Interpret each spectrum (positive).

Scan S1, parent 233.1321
233.1322,100.0 = precursor; 219.1124,2.6; 218.1088,12.4 = C17H14+•; 205.1010,10.0 = C16H13+ (C2H4 lost); 204.0931,4.8 = C16H12+•; 203.0856,2.1 = C16H11+ (C2H6 lost); 192.0930,3.1; 191.0854,11.2 = C15H11+ (C3H6 lost); 178.0778,3.0; 155.0853,8.2 = C12H11+ (C6H6 lost); 117.0700,13.8 = C9H9+; 105.0702,21.5 = C8H9+; 92.0580,3.0; 91.0547,35.3 = C7H7+
Interpretation: Ion formula C18H17+; adduct and structure open. Retention time: 3.8 min.

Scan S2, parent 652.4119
635.4009,3.3; 582.1711,2.4; 177.1121,17.3 = C8H17O4+; 134.0905,2.8; 133.0860,61.8 = C6H13O3+; 131.0712,3.2 = C6H11O3+; 91.9424,2.0; 90.0640,2.7; 89.0602,100.0 = C4H9O2+; 87.9074,1.9; 87.0455,10.5
Interpretation: [M+NH4]+ of C28H58O15. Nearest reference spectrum HO-PEG14-OH, OCCOCCOCCOCCOCCOCCOCCOCCOCCOCCOCCOCCOCCOCCO; the fit is partial, so an isomer is as likely. Retention time: 2.6 min.

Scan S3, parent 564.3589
548.3455,2.8; 547.3317,9.8 = C24H51O13+ (NH3 lost); 327.2054,1.3; 283.1783,2.3; 221.1418,3.3; 177.1120,23.3 = C8H17O4+ (piece *CCOCCOCCOCCO); 175.0989,2.6; 134.0892,5.3; 133.0860,71.0 = C6H13O3+ (piece *CCOCCOCCO); 131.0718,3.5; 107.0717,2.8; 90.0637,6.0; 89.0602,100.0 = C4H9O2+ (piece *CCOCCO); 87.0446,10.2 = C4H7O2+
Interpretation: Putatively dodecaethylene glycol (C24H50O13, [M+NH4]+): OCCOCCOCCOCCOCCOCCOCCOCCOCCOCCOCCOCCO. Retention time: 2.4 min.

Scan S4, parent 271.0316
271.0314,13.9 = precursor; 158.0066,2.6; 157.0148,7.8; 156.0112,100.0 = C6H6NO2S+ (piece *S(=O)(=O)c1ccc(N)cc1); 116.0278,3.0 = C3H6N3S+; 110.0603,3.1; 109.0480,2.0; 108.0447,29.8 = C6H6NO+; 92.0499,12.6 = C6H6N+ (piece *c1ccc(N)cc1)
Interpretation: [M+H]+, C9H10N4O2S2, Cc1nnc(NS(=O)(=O)c2ccc(N)cc2)s1, sulfamethizole [level 2]. Retention time: 2.1 min.

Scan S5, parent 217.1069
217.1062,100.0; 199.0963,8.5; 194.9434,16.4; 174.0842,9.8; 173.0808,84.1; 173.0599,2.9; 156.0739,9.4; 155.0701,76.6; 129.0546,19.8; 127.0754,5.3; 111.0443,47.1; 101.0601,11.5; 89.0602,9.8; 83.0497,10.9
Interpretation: No confident match or formula. Retention time: 2.4 min.

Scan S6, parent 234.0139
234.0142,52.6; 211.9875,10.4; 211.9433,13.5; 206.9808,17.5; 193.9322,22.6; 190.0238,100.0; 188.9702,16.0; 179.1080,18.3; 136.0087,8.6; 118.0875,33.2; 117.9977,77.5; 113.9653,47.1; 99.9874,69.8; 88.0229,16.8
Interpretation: No annotation. Retention time: 2.6 min.

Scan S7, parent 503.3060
483.9071,2.1; 177.1144,12.1; 157.9396,2.2; 134.0908,3.7; 133.0859,64.2 = C6H13O3+ (piece *CCOCCOCCO); 90.9085,1.9; 90.0638,3.7; 89.0602,100.0 = C4H9O2+ (piece *CCOCCO); 87.0452,4.9 = C4H7O2+
Interpretation: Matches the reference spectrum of undecaethylene glycol. Formula C22H46O12, ion [M+H]+, structure C(COCCOCCOCCOCCOCCOCCOCCOCCOCCO)OCCO. Retention time: 2.4 min.

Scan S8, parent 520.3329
504.3084,4.8; 503.3060,14.1 = C22H47O12+ (NH3 lost); 283.1749,2.5; 221.1377,3.7; 178.1154,2.2; 177.1121,24.0 = C8H17O4+ (piece *CCOCCOCCOCCO); 175.0964,1.8 = C8H15O4+; 134.0893,5.8; 133.0860,73.0 = C6H13O3+ (piece *CCOCCOCCO); 131.0706,3.6 = C6H11O3+; 107.0709,2.2; 90.0635,5.5; 89.0602,100.0 = C4H9O2+ (piece *CCOCCO); 87.0446,9.2 = C4H7O2+
Interpretation: Neutral formula C22H46O12 ([M+NH4]+); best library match undecaethylene glycol, SMILES OCCOCCOCCOCCOCCOCCOCCOCCOCCOCCOCCO. Retention time: 2.3 min.

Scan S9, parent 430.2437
430.2430,56.9 = precursor; 256.1581,5.1; 231.1419,15.9; 230.1385,100.0 = C11H20NO4+; 230.1176,5.1 = C14H16NO2+; 202.1073,26.8 = C9H16NO4+; 173.0807,20.8 = C8H13O4+; 129.0563,6.3; 123.1170,32.6 = C9H15+; 102.0917,7.4 = C5H12NO+; 101.0239,6.1 = C4H5O3+; 99.0454,5.3; 84.0812,6.1 = C5H10N+; 81.0704,9.5 = C6H9+
Interpretation: Likely formula C21H35NO8 ([M+H]+, ion C21H36NO8+). Retention time: 2.5 min.
Chance of each structure for C21H35NO8 [M+H]+: CCOC(=O)CCC(=O)OCCN1C(C)(C)CC(OC(=O)CCC(=O)O)CC1(C)C (in silico) 20%; something else 80%

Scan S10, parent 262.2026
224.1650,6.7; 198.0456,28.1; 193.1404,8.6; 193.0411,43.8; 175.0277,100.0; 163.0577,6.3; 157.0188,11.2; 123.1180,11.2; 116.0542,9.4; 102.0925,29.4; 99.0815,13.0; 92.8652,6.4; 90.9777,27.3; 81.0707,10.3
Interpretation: No annotation. Retention time: 2.8 min.

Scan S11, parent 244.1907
227.1833,17.6; 226.1799,100.0 = C13H24NO2+ (H2O lost); 198.1851,5.7 = C12H24NO+ (CH2O2 lost); 181.1777,3.9; 181.1585,6.9 = C12H21O+ (CH5NO2 lost); 180.1745,23.4 = C12H22N+ (CH2O2 + H2O lost); 173.1322,4.5 = C13H17+ (H9NO3 lost); 163.1480,14.2 = C12H19+ (CH7NO3 lost); 121.1014,4.3 = C9H13+; 107.0858,5.4 = C8H11+; 97.1016,4.9 = C7H13+; 95.0860,6.7 = C7H11+; 83.0861,6.4 = C6H11+; 81.0704,8.1 = C6H9+
Interpretation: Likely formula C13H25NO3 ([M+H]+, ion C13H26NO3+). Retention time: 3.8 min.
Chance of each structure for C13H25NO3 [M+H]+: 13-amino-13-oxotridecanoic acid, NC(=O)CCCCCCCCCCCC(=O)O (in silico) 21%; something else 79%

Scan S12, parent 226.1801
226.1800,100.0 = precursor; 198.1852,10.2 = C12H24NO+ (CO lost); 181.1803,9.8; 181.1610,12.3; 180.1746,59.1 = C12H22N+ (CH2O2 lost); 163.1480,32.3 = C12H19+ (CH5NO2 lost); 121.1013,13.1 = C9H13+; 107.0859,15.3 = C8H11+; 97.1016,15.8 = C7H13+; 95.0860,21.9 = C7H11+; 93.0703,10.1 = C7H9+; 90.9771,23.6; 83.0861,22.2 = C6H11+; 81.0705,22.1 = C6H9+
Interpretation: Ion formula C13H24NO2+; adduct and structure open. Co-elutes with S11, which gives this ion as a fragment: possibly formed in the source. Retention time: 3.7 min.

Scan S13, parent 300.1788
300.1817,4.5 = precursor; 283.1791,7.9; 240.2344,3.9; 169.1430,2.9; 168.1382,31.0 = C10H18NO+; 133.0873,3.4; 124.1217,10.7; 123.1169,100.0 = C9H15+; 112.0772,10.5; 100.0770,3.5; 95.0867,3.6; 89.0610,10.3; 86.0606,71.2 = C4H8NO+; 81.0704,12.9 = C6H9+
Interpretation: Ion formula C15H26NO5+; adduct and structure open. Retention time: 3.7 min.

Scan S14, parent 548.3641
548.3654,21.9 = precursor; 503.3137,18.8; 338.9743,3.8; 177.1119,24.7 = C8H17O4+; 133.0861,90.9 = C6H13O3+; 89.0603,100.0 = C4H9O2+; 87.0451,4.3 = C4H7O2+; 82.9772,3.7
Interpretation: Likely formula C24H50O12 ([M+NH4]+, ion C24H54NO12+). Retention time: 2.4 min.
Chance of each structure for C24H50O12 [M+NH4]+: CCOCCOCCOCCOCCOCCOCCOCCOCCOCCOCCOCCO (in silico) 13%; something else 87%

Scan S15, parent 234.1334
218.1102,13.2; 217.1069,100.0 = C10H17O5+ (NH3 lost); 217.0868,5.4; 199.0966,6.1 = C10H15O4+ (H2O + NH3 lost); 174.0842,4.3; 173.0808,47.1 = C8H13O4+ (C2H7NO lost); 155.0701,26.0 = C8H11O3+ (C2H9NO2 lost); 129.0547,6.5 = C6H9O3+; 117.9980,6.6; 111.0443,19.0 = C6H7O2+; 101.0611,3.2; 99.9884,6.0; 89.0603,4.8 = C4H9O2+; 83.0505,2.8
Interpretation: Ion formula C10H20NO5+; adduct and structure open. Retention time: 2.4 min.

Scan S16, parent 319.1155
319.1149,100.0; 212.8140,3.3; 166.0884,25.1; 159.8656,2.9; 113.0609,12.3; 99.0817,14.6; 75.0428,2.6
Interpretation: No annotation. Retention time: 3.0 min.

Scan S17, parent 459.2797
415.2569,2.0; 338.2470,1.5; 246.1360,1.7; 180.9068,1.5; 177.1144,14.9; 140.0696,5.6; 133.0860,63.3 = C6H13O3+ (piece *CCOCCOCCO); 131.0714,1.7; 123.1180,1.7; 107.0716,1.6; 102.0921,1.5; 90.0642,2.4; 89.0602,100.0 = C4H9O2+ (piece *CCOCCO); 87.0453,6.8
Interpretation: [M+H]+ of C20H42O11: decaethylene glycol, OCCOCCOCCOCCOCCOCCOCCOCCOCCOCCO. Retention time: 2.2 min.
Chance of each structure for C20H42O11 [M+H]+: decaethylene glycol, OCCOCCOCCOCCOCCOCCOCCOCCOCCOCCO 91%; something else 9%

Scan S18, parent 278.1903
278.1898,100.0 = precursor; 234.1354,10.9; 233.1321,45.4 = C18H17+ (C2H7N lost); 218.1086,7.3 = C17H14+•; 205.1008,7.0 = C16H13+ (C4H11N lost); 192.0891,3.2; 191.0852,15.5 = C15H11+ (C5H13N lost); 179.0851,3.6 = C14H11+ (C6H13N lost); 155.0853,8.7 = C12H11+; 118.0733,3.2; 117.0700,27.7 = C9H9+; 105.0701,29.6 = C8H9+; 91.0546,35.8 = C7H7+; 84.0812,8.5 = C5H10N+
Interpretation: Ion formula C20H24N+; adduct and structure open. Retention time: 3.8 min.

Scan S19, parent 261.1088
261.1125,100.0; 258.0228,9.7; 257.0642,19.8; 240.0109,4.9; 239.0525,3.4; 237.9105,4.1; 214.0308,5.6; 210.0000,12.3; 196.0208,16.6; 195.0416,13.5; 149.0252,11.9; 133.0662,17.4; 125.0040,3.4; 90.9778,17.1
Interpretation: Unknown. Retention time: 3.7 min.

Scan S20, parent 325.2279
325.2272,50.7 = precursor; 234.1679,9.4; 233.1646,43.6 = C14H21N2O+ (C7H8 lost); 233.1434,2.5; 133.0858,6.3; 123.0429,1.4; 112.0769,1.1 = C6H10NO+; 92.0581,4.9; 91.0547,63.4 = C7H7+ benzyl/tropylium; 89.0602,9.0; 87.1003,6.2; 86.0969,100.0 = C5H12N+; 84.0813,15.1 = C5H10N+
Interpretation: Level 2: Denatonium | C21H29N2O | [M]+ | CC[N+](CC)(CC(=O)Nc1c(C)cccc1C)Cc1ccccc1. Retention time: 3.5 min.

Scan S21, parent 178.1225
178.1224,100.0 = precursor; 174.9850,7.3; 172.9547,1.8; 161.0607,1.1; 155.9744,5.9; 147.0451,1.9; 146.9625,1.1; 141.9601,0.9; 128.9521,0.9; 121.0659,2.1 = C8H9O+ (C3H7N lost); 120.0525,3.3; 119.0493,42.2 = C8H7O+ (C3H9N lost); 91.0546,10.9 = C7H7+ (C4H9NO lost); 88.0228,2.4
Interpretation: Ion formula C11H16NO+; adduct and structure open. Retention time: 2.2 min.

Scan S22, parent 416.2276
416.2272,72.0 = precursor; 217.1261,12.0; 216.1228,100.0 = C10H18NO4+; 203.1106,7.7; 202.1072,60.4 = C9H16NO4+; 176.0916,5.2 = C7H14NO4+; 159.0651,23.1 = C7H11O4+; 145.0494,11.7 = C6H9O4+; 123.1169,41.2 = C9H15+; 115.0391,8.4 = C5H7O3+; 102.0917,8.3 = C5H12NO+; 99.0444,4.9 = C5H7O2+; 84.0813,7.6 = C5H10N+; 81.0704,9.7 = C6H9+
Interpretation: Likely formula C20H33NO8 ([M+H]+, ion C20H34NO8+). Retention time: 2.2 min.

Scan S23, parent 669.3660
280.2014,1.3; 279.1932,21.7; 278.1900,100.0; 234.1361,3.4; 233.1322,14.5 = C18H17+; 218.1117,1.0; 205.1042,1.0; 191.0854,2.8; 155.0854,1.8; 117.0700,7.2 = C9H9+; 105.0702,7.6 = C8H9+; 91.0547,8.6 = C7H7+; 84.0814,1.9
Interpretation: Ion formula C42H50N2NaO4+; adduct and structure open. Retention time: 3.8 min.
Chance of each structure for C21H25NO2 [2M+Na]+: CN(C)CCCC1(OC=O)c2ccccc2CCc2ccccc21 (in silico) 15%; something else 85%

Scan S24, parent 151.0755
151.0753,10.8 = precursor; 133.0648,5.4 = C9H9O+ (H2O lost); 128.0192,4.1; 119.0604,2.5; 111.9686,2.3; 109.0651,8.7 = C7H9O+ (C2H2O lost); 108.0891,10.5; 107.0858,100.0 = C8H11+ (CO2 lost); 105.0702,11.0 = C8H9+ (CH2O2 lost); 97.0100,1.8; 91.0547,10.7 = C7H7+ (C2H4O2 lost); 88.0046,2.9; 87.0046,2.3; 79.0549,3.3
Interpretation: Likely formula C9H10O2 ([M+H]+, ion C9H11O2+). Retention time: 3.7 min.
Chance of each structure for C9H10O2 [M+H]+: 3,4-Dimethylbenzoic acid, Cc1ccc(C(=O)O)cc1C 23%; Hydrocinnamic acid, O=C(O)CCc1ccccc1 9%; 3,5-dimethylbenzoic acid, Cc1cc(C)cc(C(=O)O)c1 8%; 2,3-dimethylbenzoic acid, Cc1cccc(C(=O)O)c1C 7%; 2,4-dimethylbenzoic acid, Cc1ccc(C(=O)O)c(C)c1 5%; something else 48%

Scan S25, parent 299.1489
165.0756,18.1 = C6H13O5+; 147.0650,24.2 = C6H11O4+; 140.1069,9.5; 136.0839,14.0; 135.0804,100.0 = C9H11O+; 129.0547,49.1 = C6H9O3+; 123.1169,9.3 = C9H15+; 111.0443,26.2 = C6H7O2+; 107.0858,48.0 = C8H11+; 103.0392,9.2 = C4H7O3+; 99.0443,8.2 = C5H7O2+; 87.0446,11.1 = C4H7O2+; 85.0289,24.9 = C4H5O2+; 83.0497,25.7 = C5H7O+
Interpretation: Likely formula C15H22O6 ([M+H]+, ion C15H23O6+). Retention time: 2.6 min.
Chance of each structure for C15H22O6 [M+H]+: Cc1ccc(C2OCC(O)C(C(O)C(O)CO)O2)cc1C 15%; Cc1ccc(C2OC(CO)C(O)C(C(O)CO)O2)cc1C 8%; Cc1ccc(C2OCC(O)C(C(O)C(O)CO)O2)c(C)c1 6%; something else 71%

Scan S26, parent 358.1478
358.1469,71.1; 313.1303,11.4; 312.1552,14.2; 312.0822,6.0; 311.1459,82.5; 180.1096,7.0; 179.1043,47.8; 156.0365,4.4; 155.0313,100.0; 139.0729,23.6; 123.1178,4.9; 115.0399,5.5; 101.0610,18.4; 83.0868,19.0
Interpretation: No confident match or formula. Retention time: 3.1 min.

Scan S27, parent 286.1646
286.1644,18.9 = precursor; 282.8876,2.2; 226.8961,3.7; 208.8853,2.1; 184.1696,9.2 = C11H22NO+; 169.1442,2.1; 168.1382,28.2 = C10H18NO+; 124.1202,9.2; 123.1170,100.0 = C9H15+; 112.0759,9.6 = C6H10NO+; 100.0770,5.6; 95.0867,1.7; 86.0606,63.9 = C4H8NO+; 81.0704,10.6 = C6H9+
Interpretation: Likely formula C14H23NO5 ([M+H]+, ion C14H24NO5+). Retention time: 2.9 min.
Chance of each structure for C14H23NO5 [M+H]+: CC1(C)CC(OC(=O)CCC(=O)O)CC(C)(C)N1C=O (in silico) 21%; something else 79%

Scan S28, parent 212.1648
212.1642,100.0 = precursor; 195.1381,67.4 = C12H19O2+ (NH3 lost); 177.1274,41.4 = C12H17O+ (H2O + NH3 lost); 166.1593,56.3 = C11H20N+ (CH2O2 lost); 149.9423,26.0; 149.1344,87.5; 137.0959,87.6 = C9H13O+ (C3H9NO lost); 121.1027,60.5; 111.0808,28.4 = C7H11O+; 109.1016,32.0 = C8H13+; 107.0870,33.3; 93.0705,34.4 = C7H9+; 83.0861,51.4 = C6H11+; 81.0705,26.0 = C6H9+
Interpretation: Ion formula C12H22NO2+; adduct and structure open. Retention time: 3.4 min.

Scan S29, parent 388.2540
372.2306,8.1; 371.2270,33.3 = C16H35O9+ (NH3 lost); 327.2011,2.7; 283.1745,3.5; 239.1477,1.6; 221.1380,3.9; 178.1158,2.1; 177.1120,23.0 = C8H17O4+ (piece *CCOCCOCCOCCO); 134.0892,5.1; 133.0859,70.8 = C6H13O3+ (piece *CCOCCOCCO); 107.0707,1.9; 90.0635,4.6; 89.0602,100.0 = C4H9O2+ (piece *CCOCCO); 87.0447,3.4
Interpretation: [M+NH4]+ of C16H34O9: Octaethylene glycol, OCCOCCOCCOCCOCCOCCOCCOCCO. Retention time: 2.0 min.
Chance of each structure for C16H34O9 [M+NH4]+: Octaethylene glycol, OCCOCCOCCOCCOCCOCCOCCOCCO 90%; something else 10%

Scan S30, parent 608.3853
592.3707,3.8; 591.3561,8.8; 283.1792,1.4; 221.1406,2.1; 177.1119,21.7 = C8H17O4+ (piece *CCOCCOCCOCCO); 175.0975,2.1; 134.0908,4.1; 133.0860,69.8 = C6H13O3+ (piece *CCOCCOCCO); 131.0716,2.2; 117.0917,1.3 = C6H13O2+; 107.0716,2.1; 90.0643,4.2; 89.0602,100.0 = C4H9O2+ (piece *CCOCCO); 87.0445,15.0 = C4H7O2+
Interpretation: Neutral formula C26H54O14 ([M+NH4]+); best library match HO-PEG13-OH, SMILES OCCOCCOCCOCCOCCOCCOCCOCCOCCOCCOCCOCCOCCO. Retention time: 2.5 min.

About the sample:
Source: Homo sapiens
Acquired on: Q Exactive
Preparation in this study: Swabs with prewashed 50% ethanol, data dependent MS/MS on a Q Exactive.
Sample: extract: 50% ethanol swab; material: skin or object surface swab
Project: MS Group 4 Person 4.1 through 4.4
